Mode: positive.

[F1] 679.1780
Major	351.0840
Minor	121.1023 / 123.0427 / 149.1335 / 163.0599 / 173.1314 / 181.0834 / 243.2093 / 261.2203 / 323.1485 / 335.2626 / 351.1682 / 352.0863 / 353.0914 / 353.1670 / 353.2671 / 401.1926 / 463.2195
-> The ion is C36H32NaO12+. Confidence 0.90. tR 6.3 min.
Peak assignments: 351.0840: C18H16NaO6+

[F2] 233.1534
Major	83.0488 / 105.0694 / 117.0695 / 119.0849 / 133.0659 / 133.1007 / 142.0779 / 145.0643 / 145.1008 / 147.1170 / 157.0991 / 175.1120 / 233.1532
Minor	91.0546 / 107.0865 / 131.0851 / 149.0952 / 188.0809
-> The ion is C15H21O2+. Confidence 1.00. tR 5.3 min.
Peak assignments: 83.0488: C5H7O+; 91.0546: C7H7+; 105.0694: C8H9+; 117.0695: C9H9+; 119.0849: C9H11+; 131.0851: C10H11+; 133.1007: C10H13+; 142.0779: C11H10+•; 145.0643: C10H9O+; 145.1008: C11H13+; 147.1170: C11H15+; 149.0952: C10H13O+; 175.1120: C12H15O+; 233.1532: C15H21O2+ precursor

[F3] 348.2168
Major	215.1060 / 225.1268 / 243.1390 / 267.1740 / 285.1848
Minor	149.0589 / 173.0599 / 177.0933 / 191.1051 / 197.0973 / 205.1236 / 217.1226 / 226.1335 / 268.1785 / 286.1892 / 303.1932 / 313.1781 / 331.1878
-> The ion is C20H30NO4+. This ion alone may not settle the call. Confidence 0.97. tR 6.6 min.
Peak assignments: 149.0589: C9H9O2+; 173.0599: C11H9O2+; 215.1060: C14H15O2+; 217.1226: C14H17O2+; 267.1740: C19H23O+; 285.1848: C19H25O2+

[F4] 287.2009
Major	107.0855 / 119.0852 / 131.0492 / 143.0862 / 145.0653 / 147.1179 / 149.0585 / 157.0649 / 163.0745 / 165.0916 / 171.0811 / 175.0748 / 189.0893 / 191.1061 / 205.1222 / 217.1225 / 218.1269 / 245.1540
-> The ion is C19H27O2+. Confidence 1.00. tR 7.1 min.
Peak assignments: 107.0855: C8H11+; 119.0852: C9H11+; 131.0492: C9H7O+; 143.0862: C11H11+; 145.0653: C10H9O+; 157.0649: C11H9O+; 163.0745: C10H11O2+; 165.0916: C10H13O2+; 171.0811: C12H11O+; 175.0748: C11H11O2+; 191.1061: C12H15O2+; 205.1222: C13H17O2+; 217.1225: C14H17O2+; 245.1540: C16H21O2+

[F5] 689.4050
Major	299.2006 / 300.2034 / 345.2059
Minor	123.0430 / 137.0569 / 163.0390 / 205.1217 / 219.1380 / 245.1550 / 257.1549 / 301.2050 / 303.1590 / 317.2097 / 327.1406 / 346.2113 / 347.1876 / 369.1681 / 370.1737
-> The ion is C42H57O8+. Confidence 0.93. tR 5.9 min.
Peak assignments: 163.0390: C9H7O3+; 205.1217: C13H17O2+; 219.1380: C14H19O2+; 299.2006: C20H27O2+; 303.1590: C18H23O4+; 317.2097: C20H29O3+; 345.2059: C21H29O4+; 369.1681: C22H25O5+

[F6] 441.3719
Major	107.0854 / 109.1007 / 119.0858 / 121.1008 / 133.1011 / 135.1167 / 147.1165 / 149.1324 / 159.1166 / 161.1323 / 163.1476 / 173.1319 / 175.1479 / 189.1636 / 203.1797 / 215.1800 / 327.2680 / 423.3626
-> The ion is C30H49O2+. Confidence 1.00. tR 7.3 min.
Peak assignments: 107.0854: C8H11+; 109.1007: C8H13+; 119.0858: C9H11+; 121.1008: C9H13+; 133.1011: C10H13+; 135.1167: C10H15+; 147.1165: C11H15+; 149.1324: C11H17+; 159.1166: C12H15+; 161.1323: C12H17+; 163.1476: C12H19+; 173.1319: C13H17+; 175.1479: C13H19+; 189.1636: C14H21+; 203.1797: C15H23+; 215.1800: C16H23+; 327.2680: C23H35O+; 423.3626: C30H47O+

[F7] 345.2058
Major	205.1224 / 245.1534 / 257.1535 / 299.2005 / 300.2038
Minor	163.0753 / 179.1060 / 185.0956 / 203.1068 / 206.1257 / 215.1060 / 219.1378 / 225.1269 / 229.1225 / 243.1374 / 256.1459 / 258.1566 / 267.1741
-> The ion is C21H29O4+. Likely class: Prenol lipids. Confidence 1.00. tR 5.9 min.
Peak assignments: 163.0753: C10H11O2+; 179.1060: C11H15O2+; 185.0956: C13H13O+; 203.1068: C13H15O2+; 205.1224: C13H17O2+; 215.1060: C14H15O2+; 219.1378: C14H19O2+; 225.1269: C16H17O+; 229.1225: C15H17O2+; 243.1374: C16H19O2+; 245.1534: C16H21O2+; 256.1459: C17H20O2+•; 257.1535: C17H21O2+; 267.1741: C19H23O+; 299.2005: C20H27O2+

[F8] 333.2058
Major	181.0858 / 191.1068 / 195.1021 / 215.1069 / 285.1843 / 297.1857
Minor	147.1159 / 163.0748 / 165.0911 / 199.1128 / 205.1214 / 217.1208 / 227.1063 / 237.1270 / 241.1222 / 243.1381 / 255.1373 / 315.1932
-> The ion is C20H29O4+. Confidence 1.00. tR 5.3 min.
Peak assignments: 147.1159: C11H15+; 163.0748: C10H11O2+; 165.0911: C10H13O2+; 181.0858: C10H13O3+; 191.1068: C12H15O2+; 195.1021: C11H15O3+; 205.1214: C13H17O2+; 215.1069: C14H15O2+; 237.1270: C17H17O+; 243.1381: C16H19O2+; 255.1373: C17H19O2+; 285.1843: C19H25O2+; 297.1857: C20H25O2+

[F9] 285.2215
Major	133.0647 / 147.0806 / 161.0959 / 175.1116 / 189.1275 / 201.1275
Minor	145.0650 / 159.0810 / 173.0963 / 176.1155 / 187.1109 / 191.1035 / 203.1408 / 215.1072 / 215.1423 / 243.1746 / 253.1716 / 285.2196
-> The ion is C20H29O+. Confidence 1.00. tR 7.3 min.
Peak assignments: 133.0647: C9H9O+; 145.0650: C10H9O+; 147.0806: C10H11O+; 159.0810: C11H11O+; 161.0959: C11H13O+; 173.0963: C12H13O+; 175.1116: C12H15O+; 187.1109: C13H15O+; 189.1275: C13H17O+; 201.1275: C14H17O+; 215.1423: C15H19O+; 243.1746: C17H23O+; 285.2196: C20H29O+ precursor

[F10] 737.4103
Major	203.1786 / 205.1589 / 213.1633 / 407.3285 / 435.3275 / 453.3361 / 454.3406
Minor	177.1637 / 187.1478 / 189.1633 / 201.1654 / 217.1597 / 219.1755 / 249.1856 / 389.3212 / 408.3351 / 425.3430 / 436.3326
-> Ion C39H61O13+, likely [M+H]+ of C39H60O13; structure open. Confidence 0.94. tR 5.7 min.
Peak assignments: 177.1637: C13H21+; 187.1478: C14H19+; 189.1633: C14H21+; 203.1786: C15H23+; 205.1589: C14H21O+; 213.1633: C16H21+; 249.1856: C16H25O2+; 389.3212: C29H41+; 436.3326: C30H44O2+•; 453.3361: C30H45O3+

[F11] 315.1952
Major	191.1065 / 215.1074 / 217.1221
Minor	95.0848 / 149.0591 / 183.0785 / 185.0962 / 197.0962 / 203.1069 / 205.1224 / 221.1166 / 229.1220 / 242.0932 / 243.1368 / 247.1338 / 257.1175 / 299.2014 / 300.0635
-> The ion is C20H27O3+. Confidence 0.99. tR 6.2 min.
Peak assignments: 95.0848: C7H11+; 149.0591: C9H9O2+; 185.0962: C13H13O+; 191.1065: C12H15O2+; 197.0962: C14H13O+; 203.1069: C13H15O2+; 205.1224: C13H17O2+; 215.1074: C14H15O2+; 217.1221: C14H17O2+; 221.1166: C13H17O3+; 229.1220: C15H17O2+; 243.1368: C16H19O2+; 257.1175: C16H17O3+

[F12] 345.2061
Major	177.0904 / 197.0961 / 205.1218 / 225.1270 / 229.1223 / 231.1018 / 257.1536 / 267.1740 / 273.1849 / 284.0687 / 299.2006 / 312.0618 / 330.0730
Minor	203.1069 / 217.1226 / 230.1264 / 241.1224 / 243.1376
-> Ion C21H29O4+, likely [M+H]+ of C21H28O4; structure open. Likely class: Prenol lipids. Confidence 0.90. tR 5.5 min.
Peak assignments: 177.0904: C11H13O2+; 197.0961: C14H13O+; 203.1069: C13H15O2+; 205.1218: C13H17O2+; 217.1226: C14H17O2+; 225.1270: C16H17O+; 229.1223: C15H17O2+; 231.1018: C14H15O3+; 241.1224: C16H17O2+; 243.1376: C16H19O2+; 257.1536: C17H21O2+; 267.1740: C19H23O+; 273.1849: C18H25O2+; 299.2006: C20H27O2+
Chance of each structure for C21H28O4 [M+H]+: COc1c(C(C)C)cc2c(c1O)C13CCC(OC1=O)C(C)(C)C3CC2: 0.16; COc1c(C(C)C)cc2c(c1O)C13CCCC(C)(C)C1CC2OC3=O: 0.07; CC(C)c1cc2c(c(O)c1O)C13CCCC(C)(C)C1CCC2OC3=O: 0.06; COc1c(C(C)C)cc2c(c1O)CC13CCCC(C)(C(=O)O1)C3CC2: 0.03; not listed: 0.68

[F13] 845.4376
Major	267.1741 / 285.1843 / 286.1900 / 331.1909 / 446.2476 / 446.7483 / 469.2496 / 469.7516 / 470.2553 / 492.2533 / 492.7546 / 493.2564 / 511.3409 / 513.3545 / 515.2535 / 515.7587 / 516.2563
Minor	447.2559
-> No confident match or formula. tR 6.6 min.

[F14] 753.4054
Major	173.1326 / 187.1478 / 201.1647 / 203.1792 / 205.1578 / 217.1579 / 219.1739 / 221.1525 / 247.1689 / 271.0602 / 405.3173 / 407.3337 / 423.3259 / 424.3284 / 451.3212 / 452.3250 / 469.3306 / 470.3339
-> Ion C39H61O14+, likely [M+H]+ of C39H60O14; structure open. Confidence 0.94. tR 4.9 min.
Peak assignments: 173.1326: C13H17+; 187.1478: C14H19+; 203.1792: C15H23+; 205.1578: C14H21O+; 217.1579: C15H21O+; 219.1739: C15H23O+; 221.1525: C14H21O2+; 247.1689: C16H23O2+; 271.0602: C15H11O5+; 423.3259: C29H43O2+; 451.3212: C30H43O3+; 469.3306: C30H45O4+

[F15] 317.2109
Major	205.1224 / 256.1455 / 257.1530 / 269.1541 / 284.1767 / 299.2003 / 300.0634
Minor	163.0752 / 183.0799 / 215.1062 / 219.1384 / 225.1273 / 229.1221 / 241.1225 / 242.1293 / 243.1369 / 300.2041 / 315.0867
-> The ion is C20H29O3+. Confidence 1.00. tR 5.9 min.
Peak assignments: 163.0752: C10H11O2+; 205.1224: C13H17O2+; 215.1062: C14H15O2+; 219.1384: C14H19O2+; 229.1221: C15H17O2+; 242.1293: C16H18O2+•; 243.1369: C16H19O2+; 256.1455: C17H20O2+•; 257.1530: C17H21O2+; 269.1541: C18H21O2+; 284.1767: C19H24O2+•; 299.2003: C20H27O2+

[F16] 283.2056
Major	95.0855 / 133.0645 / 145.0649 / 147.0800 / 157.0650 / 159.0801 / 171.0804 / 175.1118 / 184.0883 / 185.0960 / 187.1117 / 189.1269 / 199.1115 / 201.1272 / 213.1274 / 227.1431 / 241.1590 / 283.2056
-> The ion is C20H27O+. Confidence 1.00. tR 6.0 min.
Peak assignments: 95.0855: C7H11+; 133.0645: C9H9O+; 145.0649: C10H9O+; 147.0800: C10H11O+; 157.0650: C11H9O+; 159.0801: C11H11O+; 171.0804: C12H11O+; 175.1118: C12H15O+; 184.0883: C13H12O+•; 185.0960: C13H13O+; 187.1117: C13H15O+; 189.1269: C13H17O+; 199.1115: C14H15O+; 201.1272: C14H17O+; 213.1274: C15H17O+; 227.1431: C16H19O+; 241.1590: C17H21O+; 283.2056: C20H27O+ precursor

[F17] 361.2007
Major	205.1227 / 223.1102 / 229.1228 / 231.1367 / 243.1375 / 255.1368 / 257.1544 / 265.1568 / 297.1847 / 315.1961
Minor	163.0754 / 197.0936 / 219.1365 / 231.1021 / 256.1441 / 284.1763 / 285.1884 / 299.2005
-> Ion C21H29O5+, likely [M+H]+ of C21H28O5; structure open. Confidence 0.94. tR 5.7 min.
Peak assignments: 163.0754: C10H11O2+; 205.1227: C13H17O2+; 229.1228: C15H17O2+; 231.1021: C14H15O3+; 243.1375: C16H19O2+; 255.1368: C17H19O2+; 257.1544: C17H21O2+; 284.1763: C19H24O2+•; 297.1847: C20H25O2+; 299.2005: C20H27O2+; 315.1961: C20H27O3+

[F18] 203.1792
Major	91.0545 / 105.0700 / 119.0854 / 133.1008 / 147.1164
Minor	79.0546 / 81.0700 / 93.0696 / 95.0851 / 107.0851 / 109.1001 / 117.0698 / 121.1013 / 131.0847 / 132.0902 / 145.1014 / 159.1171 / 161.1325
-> The ion is C15H23+. Confidence 1.00. tR 7.0 min.
Peak assignments: 79.0546: C6H7+; 81.0700: C6H9+; 91.0545: C7H7+; 93.0696: C7H9+; 95.0851: C7H11+; 105.0700: C8H9+; 107.0851: C8H11+; 109.1001: C8H13+; 117.0698: C9H9+; 119.0854: C9H11+; 121.1013: C9H13+; 131.0847: C10H11+; 133.1008: C10H13+; 145.1014: C11H13+; 147.1164: C11H15+; 159.1171: C12H15+; 161.1325: C12H17+

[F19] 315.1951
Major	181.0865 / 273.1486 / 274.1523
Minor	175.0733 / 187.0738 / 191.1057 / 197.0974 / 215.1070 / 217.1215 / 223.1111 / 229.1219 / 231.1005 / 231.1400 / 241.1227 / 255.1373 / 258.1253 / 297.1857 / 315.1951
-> The ion is C20H27O3+. Confidence 1.00. tR 7.2 min.
Peak assignments: 181.0865: C10H13O3+; 191.1057: C12H15O2+; 215.1070: C14H15O2+; 217.1215: C14H17O2+; 229.1219: C15H17O2+; 231.1005: C14H15O3+; 241.1227: C16H17O2+; 255.1373: C17H19O2+; 273.1486: C17H21O3+; 297.1857: C20H25O2+; 315.1951: C20H27O3+ precursor

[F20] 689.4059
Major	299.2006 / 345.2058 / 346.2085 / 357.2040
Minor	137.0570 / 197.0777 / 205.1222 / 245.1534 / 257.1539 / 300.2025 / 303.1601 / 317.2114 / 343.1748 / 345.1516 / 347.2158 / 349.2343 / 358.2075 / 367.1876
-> The ion is C42H57O8+. Confidence 0.93. tR 6.8 min.
Peak assignments: 205.1222: C13H17O2+; 245.1534: C16H21O2+; 257.1539: C17H21O2+; 299.2006: C20H27O2+; 317.2114: C20H29O3+; 343.1748: C17H27O7+; 345.2058: C21H29O4+

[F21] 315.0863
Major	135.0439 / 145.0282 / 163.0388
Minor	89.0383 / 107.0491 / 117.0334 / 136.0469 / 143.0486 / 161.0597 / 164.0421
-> Ion C17H15O6+, likely [M+H]+ of C17H14O6; structure open. Confidence 0.82. tR 5.0 min.
Peak assignments: 117.0334: C8H5O+; 135.0439: C8H7O2+; 145.0282: C9H5O2+; 163.0388: C9H7O3+
Chance of each structure for C17H14O6 [M+H]+: 3,4-Dihydroxycinnamoyl-(Z)-2-(3,4-dihydroxyphenyl)ethenol, O=C(C=Cc1ccc(O)c(O)c1)OC=Cc1ccc(O)c(O)c1: 0.27; O=C(C=Cc1ccc(O)c(O)c1)Cc1ccc(O)cc1C(=O)O: 0.06; O=C(C=Cc1ccc(O)c(O)c1)OC=Cc1cc(O)cc(O)c1: 0.04; not listed: 0.63

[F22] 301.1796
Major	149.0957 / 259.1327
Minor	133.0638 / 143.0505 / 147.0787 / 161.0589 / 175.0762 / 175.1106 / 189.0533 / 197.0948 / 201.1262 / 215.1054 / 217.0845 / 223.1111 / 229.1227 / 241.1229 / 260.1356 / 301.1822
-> Ion C19H25O3+, likely [M+H]+ of C19H24O3; structure open. Confidence 0.90. tR 7.3 min.
Peak assignments: 133.0638: C9H9O+; 149.0957: C10H13O+; 161.0589: C10H9O2+; 175.1106: C12H15O+; 201.1262: C14H17O+; 223.1111: C16H15O+; 229.1227: C15H17O2+; 241.1229: C16H17O2+; 259.1327: C16H19O3+; 301.1822: C19H25O3+ precursor
Chance of each structure for C19H24O3 [M+H]+: Sageone, CC(C)c1cc2c(c(O)c1O)C1=C(CC2)C(C)(C)CCC1=O: 0.28; CC(C)C1=C(O)C(=O)C2=C(C=C3C(C)(C)CCCC32C)C1=O: 0.05; CC(C)C1=C(O)C2=C(C(=O)C1=O)C1CCCC(C)(C)C1C=C2: 0.04; not listed: 0.63

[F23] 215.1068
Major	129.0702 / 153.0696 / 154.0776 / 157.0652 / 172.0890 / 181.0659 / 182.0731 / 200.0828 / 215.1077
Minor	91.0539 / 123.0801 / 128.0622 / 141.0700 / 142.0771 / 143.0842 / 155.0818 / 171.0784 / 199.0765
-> The ion is C14H15O2+. Confidence 1.00. tR 6.6 min.
Peak assignments: 91.0539: C7H7+; 123.0801: C8H11O+; 128.0622: C10H8+•; 129.0702: C10H9+; 141.0700: C11H9+; 142.0771: C11H10+•; 153.0696: C12H9+; 154.0776: C12H10+•; 157.0652: C11H9O+; 172.0890: C12H12O+•; 182.0731: C13H10O+•; 200.0828: C13H12O2+•; 215.1077: C14H15O2+ precursor

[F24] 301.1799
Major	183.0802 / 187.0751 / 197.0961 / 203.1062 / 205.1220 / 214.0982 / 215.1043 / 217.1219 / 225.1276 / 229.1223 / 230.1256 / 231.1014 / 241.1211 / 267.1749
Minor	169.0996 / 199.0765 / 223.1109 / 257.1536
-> The ion is C19H25O3+. Confidence 0.97. tR 5.5 min.
Peak assignments: 183.0802: C13H11O+; 187.0751: C12H11O2+; 197.0961: C14H13O+; 203.1062: C13H15O2+; 205.1220: C13H17O2+; 214.0982: C14H14O2+•; 217.1219: C14H17O2+; 223.1109: C16H15O+; 225.1276: C16H17O+; 229.1223: C15H17O2+; 231.1014: C14H15O3+; 241.1211: C16H17O2+; 257.1536: C17H21O2+

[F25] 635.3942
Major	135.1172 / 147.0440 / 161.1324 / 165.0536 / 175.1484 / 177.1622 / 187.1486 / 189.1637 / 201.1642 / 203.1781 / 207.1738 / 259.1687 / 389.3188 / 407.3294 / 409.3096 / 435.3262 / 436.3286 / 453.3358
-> Ion C39H55O7+, likely [M+H]+ of C39H54O7; structure open. Confidence 0.95. tR 7.2 min.
Peak assignments: 135.1172: C10H15+; 147.0440: C9H7O2+; 161.1324: C12H17+; 165.0536: C9H9O3+; 175.1484: C13H19+; 187.1486: C14H19+; 189.1637: C14H21+; 201.1642: C15H21+; 207.1738: C14H23O+; 259.1687: C17H23O2+; 389.3188: C29H41+; 407.3294: C29H43O+; 409.3096: C28H41O2+; 435.3262: C30H43O2+; 453.3358: C30H45O3+

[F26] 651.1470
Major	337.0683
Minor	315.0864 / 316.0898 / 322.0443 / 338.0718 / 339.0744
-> The ion is C34H28NaO12+. Confidence 0.96. tR 5.4 min.
Peak assignments: 315.0864: C17H15O6+; 337.0683: C17H14NaO6+

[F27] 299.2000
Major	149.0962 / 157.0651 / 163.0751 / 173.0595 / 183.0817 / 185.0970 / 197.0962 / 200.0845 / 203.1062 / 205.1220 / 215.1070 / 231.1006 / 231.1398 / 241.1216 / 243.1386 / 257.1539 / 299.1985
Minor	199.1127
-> The ion is C20H27O2+. Confidence 0.98. tR 6.9 min.
Peak assignments: 149.0962: C10H13O+; 157.0651: C11H9O+; 163.0751: C10H11O2+; 173.0595: C11H9O2+; 197.0962: C14H13O+; 203.1062: C13H15O2+; 205.1220: C13H17O2+; 215.1070: C14H15O2+; 241.1216: C16H17O2+; 243.1386: C16H19O2+; 257.1539: C17H21O2+; 299.1985: C20H27O2+ precursor

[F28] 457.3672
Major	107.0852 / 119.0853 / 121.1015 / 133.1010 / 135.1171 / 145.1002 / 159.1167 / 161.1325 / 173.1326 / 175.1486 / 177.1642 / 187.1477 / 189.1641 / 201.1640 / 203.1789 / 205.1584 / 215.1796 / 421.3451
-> Ion C30H49O3+, likely [M+H]+ of C30H48O3; structure open. Confidence 0.74. tR 6.5 min.
Peak assignments: 107.0852: C8H11+; 119.0853: C9H11+; 121.1015: C9H13+; 133.1010: C10H13+; 135.1171: C10H15+; 145.1002: C11H13+; 159.1167: C12H15+; 161.1325: C12H17+; 173.1326: C13H17+; 175.1486: C13H19+; 177.1642: C13H21+; 187.1477: C14H19+; 189.1641: C14H21+; 201.1640: C15H21+; 203.1789: C15H23+; 205.1584: C14H21O+; 215.1796: C16H23+; 421.3451: C30H45O+

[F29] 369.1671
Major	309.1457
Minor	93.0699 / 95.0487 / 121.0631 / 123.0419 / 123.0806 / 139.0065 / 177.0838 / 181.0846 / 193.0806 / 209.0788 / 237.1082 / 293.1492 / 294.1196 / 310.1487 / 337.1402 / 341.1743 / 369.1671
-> The ion is C20H26NaO5+. Confidence 0.96. tR 6.1 min.
Peak assignments: 95.0487: C6H7O+; 121.0631: C6H10NaO+; 123.0806: C8H11O+; 209.0788: C9H14NaO4+; 309.1457: C18H22NaO3+; 337.1402: C19H22NaO4+; 369.1671: C20H26NaO5+ precursor

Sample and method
Source given for the study: food metagenome
MS platform: maXis
Extract: ethanol
Method: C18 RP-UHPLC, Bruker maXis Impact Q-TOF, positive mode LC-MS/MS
Material: food and beverage
Title: Global Foodomics dataset 3500
Accession: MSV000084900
